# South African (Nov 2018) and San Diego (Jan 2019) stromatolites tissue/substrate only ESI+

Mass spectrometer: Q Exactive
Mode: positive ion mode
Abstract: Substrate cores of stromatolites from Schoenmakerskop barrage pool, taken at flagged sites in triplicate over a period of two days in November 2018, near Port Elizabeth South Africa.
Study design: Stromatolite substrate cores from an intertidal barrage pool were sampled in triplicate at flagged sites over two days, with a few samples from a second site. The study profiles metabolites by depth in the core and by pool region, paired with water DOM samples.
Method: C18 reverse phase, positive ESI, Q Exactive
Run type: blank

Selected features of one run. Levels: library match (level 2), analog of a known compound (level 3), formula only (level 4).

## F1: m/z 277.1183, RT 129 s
84.0444 9 C4H6NO+
86.0600 10 C4H8NO+
91.0542 16 C7H7+
96.0443 5 C5H6NO+
102.0549 9 C4H8NO2+
114.0548 37 C5H8NO2+
120.0806 61 C8H10N+
142.0497 10 C6H8NO3+
159.0763 10 C6H11N2O3+
168.0805 18 C12H10N+
185.1070 39 C12H13N2+ loss of C2H4O4
203.1179 19 C12H15N2O+ loss of C2H2O3
213.1020 6 C13H13N2O+ loss of CH2O2 + H2O
231.1125 100 C13H15N2O2+ loss of CH2O2
241.0963 8 C14H13N2O2+ loss of 2 H2O
249.1009 4
259.1076 50 C14H15N2O3+ loss of H2O
277.1185 27 C14H17N2O4+ precursor
-> Likely formula C14H16N2O4 ([M+H]+, ion C14H17N2O4+).

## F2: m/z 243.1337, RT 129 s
84.0444 13 C4H6NO+
85.0648 5 C5H9O+
86.0600 2
86.0964 6 C5H12N+
102.0548 100 C4H8NO2+
114.0548 39 C5H8NO2+
114.0912 36 C6H12NO+
142.0497 36 C6H8NO3+
142.0860 4
159.0762 33 C6H11N2O3+ loss of C5H8O
-> The ion is C11H19N2O4+.

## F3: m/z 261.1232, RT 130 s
86.0600 40 C4H8NO+
120.0806 100 C8H10N+
160.1120 4 C11H14N+
170.0685 4
170.0962 7 C12H12N+ loss of C2H5NO3
187.1227 19 C12H15N2+ loss of C2H2O3
215.1177 28 C13H15N2O+ loss of CH2O2
233.1282 12
243.1124 5
261.1231 75 C14H17N2O3+ precursor
-> Formula C14H16N2O3, ion [M+H]+. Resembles cyclo(-L-Phe-D-6-Hyp) (O=C1C(Cc2ccccc2)NC(=O)C2(O)CCCN12) but not peak for peak; possibly an isomer.

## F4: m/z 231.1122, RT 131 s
84.0444 52 C4H6NO+
85.0650 11 C5H9O+
86.0965 28
90.0549 60 C3H8NO2+
91.0540 14 C7H7+
102.0549 22 C4H8NO2+
114.0914 18
120.0805 8 C8H10N+
142.0858 4 C7H12NO2+ loss of C6H3N
147.0754 4
149.1068 5 C9H13N2+ loss of C4H2O2
157.0971 15
168.0807 36 C12H10N+ loss of CH5NO2
185.1072 47 C12H13N2+ loss of CH2O2
196.0960 5
203.1177 98 C12H15N2O+ loss of CO
213.1230 36
231.1127 100 C13H15N2O2+ precursor
-> The ion is C13H15N2O2+.

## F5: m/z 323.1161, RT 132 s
81.0449 9 C4H5N2+
82.0527 2
122.0711 54 C6H8N3+
123.0789 95 C6H9N3+•
161.0710 3
162.0547 7 C9H8NO2+
193.0800 2
194.0810 9 C10H12NO3+
207.0732 2
263.0961 6 C12H15N4OS+ loss of C2H4O2
299.9994 2
323.1169 100 C14H19N4O3S+ precursor
-> The ion is C14H19N4O3S+. Likely class: Diazines.
Candidates, with the chance of each: Cc1ncc(C[n+]2csc(CCOC(=O)CO)c2C)c(N)n1 as [M]+, p=25% | CC(=O)OCCc1sc(=O)n(Cc2cnc(C)nc2N)c1C as [M+H]+ (in silico), p=4% | other, p=71%

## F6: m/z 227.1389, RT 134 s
86.0600 27 C4H8NO+
86.0964 65 C5H12N+
114.0548 12 C5H8NO2+
114.0913 3 C6H12NO+
124.1122 1
136.1117 3
143.0805 1
153.1384 11 C9H17N2+ loss of C2H2O3
167.1177 3 C9H15N2O+ loss of C2H4O2
181.1333 17 C10H17N2O+ loss of CH2O2
182.1173 1
199.1438 16 C10H19N2O2+ loss of CO
209.1283 4 C11H17N2O2+ loss of H2O
227.1388 100 C11H19N2O3+ precursor
-> Likely formula C11H18N2O3 ([M+H]+, ion C11H19N2O3+).
Candidates for C11H18N2O3 [M+H]+, with the chance of each: CC(C)CC1NC(=O)C2C(O)CCN2C1=O, p=27% | cyclo(L-Leu-L-4-Hyp), CC(C)CC1NC(=O)C2CC(O)CN2C1=O, p=12% | cyclo(2-Hydroxy-Pro-Leu), CC(C)CC1NC(=O)C2(O)CCCN2C1=O, p=9% | CCC(C)C1NC(=O)C2C(O)CCN2C1=O, p=6% | CC(C)CC1N=C(O)C2CCC(O)N2C1=O, p=6% | other, p=40%

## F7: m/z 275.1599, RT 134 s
84.0444 22 C4H6NO+
85.0284 4
86.0964 30 C5H12N+
99.0440 4 C5H7O2+
102.0549 38 C4H8NO2+
114.0913 17 C6H12NO+
116.0705 6 C5H10NO2+
117.0545 46 C5H9O3+
134.0810 100 C5H12NO3+
144.0654 18 C6H10NO3+
146.0599 4 C9H8NO+
159.0275 3
229.1544 11 C11H21N2O3+ loss of CH2O2
247.1649 9 C11H23N2O4+ loss of CO
257.0927 3
257.1494 36 C12H21N2O4+ loss of H2O
-> Likely formula C12H22N2O5 ([M+H]+, ion C12H23N2O5+).

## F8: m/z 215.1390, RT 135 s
84.0444 4
86.0964 100 C5H12N+
91.0542 3
97.0647 11 C6H9O+
102.0549 27 C4H8NO2+
113.0345 4
114.0913 2
120.0807 24 C8H10N+ loss of C2H9NO3
160.1120 5
170.0961 4
187.1229 13
198.1121 16 C10H16NO3+ loss of NH3
215.1391 14 C10H19N2O3+ precursor
-> Likely formula C10H18N2O3 ([M+H]+, ion C10H19N2O3+). Likely class: Carboxylic acids and derivatives.
